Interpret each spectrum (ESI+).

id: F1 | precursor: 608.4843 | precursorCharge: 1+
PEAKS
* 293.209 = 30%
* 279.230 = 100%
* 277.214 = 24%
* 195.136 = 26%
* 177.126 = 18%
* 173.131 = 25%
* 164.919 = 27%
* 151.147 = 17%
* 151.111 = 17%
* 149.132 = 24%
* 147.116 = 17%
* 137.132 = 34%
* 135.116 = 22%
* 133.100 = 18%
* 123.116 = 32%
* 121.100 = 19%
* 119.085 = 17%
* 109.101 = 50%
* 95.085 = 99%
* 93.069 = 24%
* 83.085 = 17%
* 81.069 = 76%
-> Ion formula C34H67NNaO6+; adduct and structure open. Another ion of the same compound would help confirm this. (p = 0.94). Retention time: 8.7 min. Energy setting: 27.
Annotated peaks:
  81.069 C6H9+
  83.085 C6H11+
  93.069 C7H9+
  95.085 C7H11+
  109.101 C8H13+
  119.085 C9H11+
  121.100 C9H13+
  123.116 C9H15+
  133.100 C10H13+
  135.116 C10H15+
  137.132 C10H17+
  147.116 C11H15+
  149.132 C11H17+
  151.111 C10H15O+
  151.147 C11H19+
  173.131 C13H17+
  177.126 C12H17O+

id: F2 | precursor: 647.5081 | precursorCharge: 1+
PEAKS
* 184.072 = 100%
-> Ion C35H72N2O6P+, likely [M+H]+ of C35H71N2O6P; structure open. Class: Sphingolipids. (p = 1.00). Retention time: 8.7 min. Energy setting: 27.
Annotated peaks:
  184.072 C5H15NO4P+

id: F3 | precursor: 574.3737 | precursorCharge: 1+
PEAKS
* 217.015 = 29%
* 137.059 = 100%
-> Ion C30H56NO7S+, likely [M+NH4]+ of C30H52O7S; structure open. (p = 0.97). Retention time: 8.8 min. Energy setting: 27.
Annotated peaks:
  137.059 C8H9O2+
  217.015 C8H9O5S+
Possible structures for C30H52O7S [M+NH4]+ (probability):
  CCCCCCCCCCCCCCCCCCCCCC(=O)OCCc1ccc(O)c(OS(=O)(=O)O)c1 (in silico) 0.12
  CCCCCCCCCCCCCCCCCCCCCC(=O)OCCc1ccc(OS(=O)(=O)O)c(O)c1 (in silico) 0.06
  none of these 0.82

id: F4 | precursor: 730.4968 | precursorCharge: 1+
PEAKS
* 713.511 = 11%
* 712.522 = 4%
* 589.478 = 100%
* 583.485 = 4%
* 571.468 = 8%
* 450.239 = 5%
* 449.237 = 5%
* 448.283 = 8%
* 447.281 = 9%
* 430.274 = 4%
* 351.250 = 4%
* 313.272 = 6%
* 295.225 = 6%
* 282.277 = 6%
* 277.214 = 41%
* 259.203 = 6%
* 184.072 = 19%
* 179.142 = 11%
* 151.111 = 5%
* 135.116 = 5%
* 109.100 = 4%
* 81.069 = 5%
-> Ion formula C39H73NO9P+; adduct and structure open. Class: Glycerophospholipids. (p = 0.99). Retention time: 8.9 min. Energy setting: 27.
Annotated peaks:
  81.069 C6H9+
  109.100 C8H13+
  135.116 C10H15+
  151.111 C10H15O+
  179.142 C12H19O+
  184.072 C5H15NO4P+
  259.203 C18H27O+
  277.214 C18H29O2+
  282.277 C18H36NO+
  295.225 C18H31O3+
  313.272 C19H37O3+
  351.250 C21H35O4+
  571.468 C37H63O4+
  589.478 C37H65O5+

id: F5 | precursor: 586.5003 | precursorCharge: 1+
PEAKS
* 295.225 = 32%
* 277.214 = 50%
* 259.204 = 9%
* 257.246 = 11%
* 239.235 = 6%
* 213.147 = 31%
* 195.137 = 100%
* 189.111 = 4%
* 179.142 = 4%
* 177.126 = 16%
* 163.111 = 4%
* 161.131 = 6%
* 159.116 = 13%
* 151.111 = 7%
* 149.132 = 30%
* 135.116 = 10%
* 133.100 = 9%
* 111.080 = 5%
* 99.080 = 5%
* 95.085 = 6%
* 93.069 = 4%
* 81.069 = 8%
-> Ion C34H68NO6+, likely [M+NH4]+ of C34H64O6; structure open. Class: Fatty Acyls. (p = 0.92). Retention time: 8.9 min. Energy setting: 27.
Annotated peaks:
  81.069 C6H9+
  93.069 C7H9+
  95.085 C7H11+
  99.080 C6H11O+
  111.080 C7H11O+
  133.100 C10H13+
  135.116 C10H15+
  149.132 C11H17+
  151.111 C10H15O+
  159.116 C12H15+
  161.131 C12H17+
  163.111 C11H15O+
  177.126 C12H17O+
  179.142 C12H19O+
  189.111 C9H17O4+
  195.137 C12H19O2+
  213.147 C12H21O3+
  239.235 C16H31O+
  257.246 C16H33O2+
  259.204 C18H27O+
  277.214 C18H29O2+
  295.225 C18H31O3+

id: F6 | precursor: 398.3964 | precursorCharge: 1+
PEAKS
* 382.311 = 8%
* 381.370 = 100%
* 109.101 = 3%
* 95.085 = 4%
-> Ion formula C25H52NO2+; adduct and structure open. (p = 1.00). Retention time: 8.9 min. Energy setting: 27.
Annotated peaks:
  381.370 C25H49O2+
Possible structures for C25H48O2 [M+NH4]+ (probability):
  CCC(=O)CCCCCCCCCCCCCCCCCCCCC(C)=O (in silico) 0.07
  4,6-Pentacosanedione, CCCCCCCCCCCCCCCCCCCC(=O)CC(=O)CCC 0.06
  6,8-Pentacosanedione, CCCCCCCCCCCCCCCCCC(=O)CC(=O)CCCCC 0.05
  none of these 0.82

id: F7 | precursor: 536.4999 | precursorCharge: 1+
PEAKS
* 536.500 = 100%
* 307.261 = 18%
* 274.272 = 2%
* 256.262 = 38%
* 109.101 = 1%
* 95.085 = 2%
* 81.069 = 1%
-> Ion formula C34H66NO3+; adduct and structure open. Class: Fatty Acyls. (p = 0.97). Retention time: 9.0 min. Energy setting: 27.
Annotated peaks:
  95.085 C7H11+
  256.262 C16H34NO+
  274.272 C16H36NO2+
  307.261 C20H35O2+
  536.500 C34H66NO3+ precursor
Possible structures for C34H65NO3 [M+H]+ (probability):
  CCCCCC=CCC=CCCCCCCCC(=O)OCCN(CCO)CCCCCCCCCCCC (in silico) 0.16
  none of these 0.84

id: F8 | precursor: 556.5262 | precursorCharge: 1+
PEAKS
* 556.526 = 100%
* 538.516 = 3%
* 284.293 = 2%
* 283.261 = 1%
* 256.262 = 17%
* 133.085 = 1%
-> Ion formula C34H70NO4+; adduct and structure open. (p = 0.97). Retention time: 9.0 min. Energy setting: 27.
Annotated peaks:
  256.262 C16H34NO+
  283.261 C18H35O2+
  284.293 C18H38NO+
  538.516 C34H68NO3+
  556.526 C34H70NO4+ precursor

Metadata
Species: Helicoverpa armigera
Acquired on: Thermo Fusion Tribrid Orbitrap
Study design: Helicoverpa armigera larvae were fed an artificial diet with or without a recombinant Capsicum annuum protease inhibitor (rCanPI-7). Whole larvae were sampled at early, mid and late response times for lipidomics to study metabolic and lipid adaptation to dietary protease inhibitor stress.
Method: positive mode
Treatment: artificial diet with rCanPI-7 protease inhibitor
Time: late response (48 h)
Material: whole larvae
Medium: artificial diet
Title: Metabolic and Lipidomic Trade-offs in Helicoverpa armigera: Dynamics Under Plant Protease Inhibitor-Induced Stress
